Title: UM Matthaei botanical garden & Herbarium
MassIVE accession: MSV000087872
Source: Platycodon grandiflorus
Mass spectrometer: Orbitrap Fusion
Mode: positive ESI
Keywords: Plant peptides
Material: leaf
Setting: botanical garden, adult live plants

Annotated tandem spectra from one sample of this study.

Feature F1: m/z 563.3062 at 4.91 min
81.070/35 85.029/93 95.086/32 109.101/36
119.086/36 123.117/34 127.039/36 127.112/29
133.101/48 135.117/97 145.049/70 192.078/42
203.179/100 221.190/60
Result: Ion formula C27H47O12+; adduct and structure open. Estimated probability 1.00.
Assigned peaks: 81.070 C6H9+; 85.029 C4H5O2+; 95.086 C7H11+; 109.101 C8H13+; 119.086 C9H11+; 123.117 C9H15+; 127.039 C6H7O3+; 127.112 C8H15O+; 133.101 C10H13+; 135.117 C10H15+; 145.049 C6H9O4+; 192.078 C11H12O3+•; 203.179 C15H23+; 221.190 C15H25O+

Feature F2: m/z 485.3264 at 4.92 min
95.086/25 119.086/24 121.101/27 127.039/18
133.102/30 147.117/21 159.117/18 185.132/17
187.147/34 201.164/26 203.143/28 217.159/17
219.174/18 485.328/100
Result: Ion formula C30H45O5+; adduct and structure open. Estimated probability 1.00.
Assigned peaks: 95.086 C7H11+; 119.086 C9H11+; 121.101 C9H13+; 127.039 C6H7O3+; 133.102 C10H13+; 147.117 C11H15+; 159.117 C12H15+; 185.132 C14H17+; 187.147 C14H19+; 201.164 C15H21+; 203.143 C14H19O+; 217.159 C15H21O+; 219.174 C15H23O+; 485.328 C30H45O5+ precursor

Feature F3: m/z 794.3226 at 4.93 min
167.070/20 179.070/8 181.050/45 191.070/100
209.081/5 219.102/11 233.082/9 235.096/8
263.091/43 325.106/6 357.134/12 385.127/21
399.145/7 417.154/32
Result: C38H52NO17+; most likely C38H48O17 as [M+NH4]+. No structure assigned. Likely class: Lignan glycosides. Estimated probability 0.93.
Assigned peaks: 167.070 C9H11O3+; 179.070 C10H11O3+; 181.050 C9H9O4+; 191.070 C11H11O3+; 209.081 C11H13O4+; 219.102 C13H15O3+; 233.082 C13H13O4+; 235.096 C13H15O4+; 263.091 C14H15O5+; 325.106 C19H17O5+; 357.134 C20H21O6+; 385.127 C21H21O7+; 399.145 C22H23O7+; 417.154 C22H25O8+

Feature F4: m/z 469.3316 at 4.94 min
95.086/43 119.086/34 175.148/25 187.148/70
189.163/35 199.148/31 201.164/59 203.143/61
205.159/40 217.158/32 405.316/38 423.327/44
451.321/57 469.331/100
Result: Ion formula C30H45O4+; adduct and structure open. Estimated probability 1.00.
Assigned peaks: 95.086 C7H11+; 119.086 C9H11+; 175.148 C13H19+; 187.148 C14H19+; 189.163 C14H21+; 199.148 C15H19+; 201.164 C15H21+; 203.143 C14H19O+; 205.159 C14H21O+; 217.158 C15H21O+; 405.316 C29H41O+ loss of CH2O2 + H2O; 423.327 C29H43O2+ loss of CH2O2; 451.321 C30H43O3+ loss of H2O; 469.331 C30H45O4+ precursor

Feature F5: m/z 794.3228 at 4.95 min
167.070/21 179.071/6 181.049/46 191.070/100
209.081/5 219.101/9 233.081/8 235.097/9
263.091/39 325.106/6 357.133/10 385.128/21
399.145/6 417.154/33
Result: C38H52NO17+; most likely C38H48O17 as [M+NH4]+. No structure assigned. Estimated probability 0.94.
Assigned peaks: 167.070 C9H11O3+; 179.071 C10H11O3+; 181.049 C9H9O4+; 191.070 C11H11O3+; 209.081 C11H13O4+; 219.101 C13H15O3+; 233.081 C13H13O4+; 235.097 C13H15O4+; 263.091 C14H15O5+; 325.106 C19H17O5+; 357.133 C20H21O6+; 385.128 C21H21O7+; 399.145 C22H23O7+; 417.154 C22H25O8+

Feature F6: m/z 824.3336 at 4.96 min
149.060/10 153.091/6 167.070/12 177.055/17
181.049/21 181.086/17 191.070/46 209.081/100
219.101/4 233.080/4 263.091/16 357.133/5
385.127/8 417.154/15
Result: C39H54NO18+; most likely C39H50O18 as [M+NH4]+. No structure assigned. Likely class: Lignan glycosides. Estimated probability 0.98.
Assigned peaks: 149.060 C9H9O2+; 153.091 C9H13O2+; 167.070 C9H11O3+; 177.055 C10H9O3+; 181.049 C9H9O4+; 181.086 C10H13O3+; 191.070 C11H11O3+; 209.081 C11H13O4+; 219.101 C13H15O3+; 263.091 C14H15O5+; 357.133 C20H21O6+; 385.127 C21H21O7+; 417.154 C22H25O8+
Ranked candidates for C39H50O18 [M+NH4]+: COc1cc(C2OCC3C(c4cc(OC)c(OC(CO)C(O)c5cc(OC)c(OC6OC(CO)C(O)C(O)C6O)c(OC)c5)c(OC)c4)OCC23)cc(OC)c1O, p=9%; COc1cc(C(O)C(CO)Oc2c(OC)cc(C3OCC4C(c5cc(OC)c(OC6OC(CO)C(O)C(O)C6O)c(OC)c5)OCC34)cc2OC)cc(OC)c1O, p=7%; other, p=84%

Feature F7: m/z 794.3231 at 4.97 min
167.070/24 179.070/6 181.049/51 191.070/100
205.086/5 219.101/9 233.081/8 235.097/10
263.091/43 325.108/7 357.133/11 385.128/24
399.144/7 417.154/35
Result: C38H52NO17+; most likely C38H48O17 as [M+NH4]+. No structure assigned. Likely class: Lignan glycosides. Estimated probability 0.94.
Assigned peaks: 167.070 C9H11O3+; 179.070 C10H11O3+; 181.049 C9H9O4+; 191.070 C11H11O3+; 205.086 C12H13O3+; 219.101 C13H15O3+; 233.081 C13H13O4+; 235.097 C13H15O4+; 263.091 C14H15O5+; 325.108 C19H17O5+; 357.133 C20H21O6+; 385.128 C21H21O7+; 399.144 C22H23O7+; 417.154 C22H25O8+

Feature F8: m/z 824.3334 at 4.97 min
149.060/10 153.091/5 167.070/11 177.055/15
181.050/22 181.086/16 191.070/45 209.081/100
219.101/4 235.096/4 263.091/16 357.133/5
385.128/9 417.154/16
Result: C39H54NO18+; most likely C39H50O18 as [M+NH4]+. No structure assigned. Likely class: Lignan glycosides. Estimated probability 0.98.
Assigned peaks: 149.060 C9H9O2+; 153.091 C9H13O2+; 167.070 C9H11O3+; 177.055 C10H9O3+; 181.050 C9H9O4+; 181.086 C10H13O3+; 191.070 C11H11O3+; 209.081 C11H13O4+; 219.101 C13H15O3+; 235.096 C13H15O4+; 263.091 C14H15O5+; 357.133 C20H21O6+; 385.128 C21H21O7+; 417.154 C22H25O8+
Ranked candidates for C39H50O18 [M+NH4]+: COc1cc(C2OCC3C(c4cc(OC)c(OC(CO)C(O)c5cc(OC)c(OC6OC(CO)C(O)C(O)C6O)c(OC)c5)c(OC)c4)OCC23)cc(OC)c1O, p=9%; COc1cc(C(O)C(CO)Oc2c(OC)cc(C3OCC4C(c5cc(OC)c(OC6OC(CO)C(O)C(O)C6O)c(OC)c5)OCC34)cc2OC)cc(OC)c1O, p=7%; other, p=84%

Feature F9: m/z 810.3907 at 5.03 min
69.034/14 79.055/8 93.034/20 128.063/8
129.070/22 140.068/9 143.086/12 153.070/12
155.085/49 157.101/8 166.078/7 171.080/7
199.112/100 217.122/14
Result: Ion formula C40H60NO16+; adduct and structure open. Another ion of the same compound would help confirm this. Estimated probability 0.92.
Assigned peaks: 69.034 C4H5O+; 79.055 C6H7+; 93.034 C6H5O+; 129.070 C10H9+; 143.086 C11H11+; 153.070 C12H9+; 155.085 C12H11+; 157.101 C12H13+; 171.080 C12H11O+; 199.112 C14H15O+; 217.122 C14H17O2+

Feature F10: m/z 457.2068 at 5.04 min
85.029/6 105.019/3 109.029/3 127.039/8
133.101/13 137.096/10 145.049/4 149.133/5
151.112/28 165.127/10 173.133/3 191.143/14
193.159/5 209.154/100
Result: Ion formula C22H33O10+; adduct and structure open. Estimated probability 1.00.
Assigned peaks: 85.029 C4H5O2+; 127.039 C6H7O3+; 133.101 C10H13+; 137.096 C9H13O+; 149.133 C11H17+; 151.112 C10H15O+; 165.127 C11H17O+; 191.143 C13H19O+; 193.159 C13H21O+; 209.154 C13H21O2+

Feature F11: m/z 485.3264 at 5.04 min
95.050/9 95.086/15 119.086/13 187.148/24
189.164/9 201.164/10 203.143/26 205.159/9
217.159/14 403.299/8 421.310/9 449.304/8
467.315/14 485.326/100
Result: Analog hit: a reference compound | C=C(C)C1CCC2(C(=O)O)CCC3(C)C(CCC4C5(C)CCC(=O)C(C)(C)C5C(O)CC43C)C12 | [M+H]+ | delta +13.9793 | +O -H2. Formula C30H44O5, [M+H]+. Likely change: CH2 oxidized to a carbonyl. The link is tentative.
Assigned peaks: 95.050 C6H7O+; 95.086 C7H11+; 119.086 C9H11+; 187.148 C14H19+; 189.164 C14H21+; 201.164 C15H21+; 203.143 C14H19O+; 205.159 C14H21O+; 217.159 C15H21O+; 403.299 C29H39O+ loss of CH6O4; 421.310 C29H41O2+ loss of CH2O2 + H2O; 449.304 C30H41O3+ loss of 2 H2O; 467.315 C30H43O4+ loss of H2O; 485.326 C30H45O5+ precursor

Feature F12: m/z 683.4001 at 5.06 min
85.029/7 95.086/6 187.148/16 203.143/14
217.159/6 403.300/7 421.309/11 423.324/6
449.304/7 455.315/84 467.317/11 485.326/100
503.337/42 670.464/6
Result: C36H59O12+; most likely C36H58O12 as [M+H]+. No structure assigned. Estimated probability 0.97.
Assigned peaks: 85.029 C4H5O2+; 95.086 C7H11+; 187.148 C14H19+; 203.143 C14H19O+; 217.159 C15H21O+; 423.324 C29H43O2+; 455.315 C29H43O4+; 485.326 C30H45O5+; 503.337 C30H47O6+
